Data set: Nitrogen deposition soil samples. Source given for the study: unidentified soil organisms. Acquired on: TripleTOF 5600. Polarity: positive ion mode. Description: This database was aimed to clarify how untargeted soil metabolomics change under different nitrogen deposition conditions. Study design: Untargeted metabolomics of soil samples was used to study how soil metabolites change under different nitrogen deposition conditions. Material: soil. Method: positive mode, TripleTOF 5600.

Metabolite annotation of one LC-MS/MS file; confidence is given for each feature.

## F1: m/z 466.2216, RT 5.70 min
• 80.0498, 1.00 (C5H6N+)
• 93.0712, 0.13 (C7H9+)
• 105.0700, 0.19 (C8H9+)
• 105.0813, 0.03
• 119.0511, 0.12
• 121.0686, 0.17
• 227.1163, 0.12
Result: The ion is C27H32NO6+. Another ion of the same compound would help confirm this.

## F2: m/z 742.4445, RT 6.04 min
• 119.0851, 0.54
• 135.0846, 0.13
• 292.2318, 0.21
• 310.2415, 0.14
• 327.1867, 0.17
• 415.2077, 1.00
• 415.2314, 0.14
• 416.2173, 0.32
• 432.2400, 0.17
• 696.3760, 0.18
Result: Unknown.

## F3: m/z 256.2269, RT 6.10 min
• 67.0567, 0.64
• 69.0712, 0.74 (C5H9+)
• 79.0550, 0.48 (C6H7+)
• 81.0720, 0.92
• 83.0867, 0.32 (C6H11+)
• 95.0864, 1.00 (C7H11+)
• 109.1028, 0.49 (C8H13+)
• 133.1034, 0.28
• 147.1179, 0.38
• 221.1904, 0.26 (C15H25O+)
Result: The ion is C15H30NO2+.

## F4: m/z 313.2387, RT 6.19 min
• 67.0559, 0.34 (C5H7+)
• 79.0557, 0.25 (C6H7+)
• 81.0696, 0.32 (C6H9+)
• 91.0550, 0.40 (C7H7+)
• 93.0712, 0.31 (C7H9+)
• 95.0859, 0.33 (C7H11+)
• 133.0644, 0.30 (C9H9O+)
• 145.0685, 0.26
• 277.2139, 0.99 (C18H29O2+)
• 295.2251, 1.00 (C18H31O3+)
Result: Ion formula probably C18H33O4+.

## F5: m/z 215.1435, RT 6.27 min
• 115.0540, 0.09 (C9H7+)
• 128.0649, 0.34
• 129.0685, 0.15
• 141.0696, 0.15 (C11H9+)
• 142.0753, 0.15
• 143.0857, 0.46 (C11H11+)
• 157.0999, 0.34 (C12H13+)
• 172.1260, 0.27
• 199.1141, 0.09
• 215.1418, 1.00 (precursor)
Result: The ion is C15H19O+.
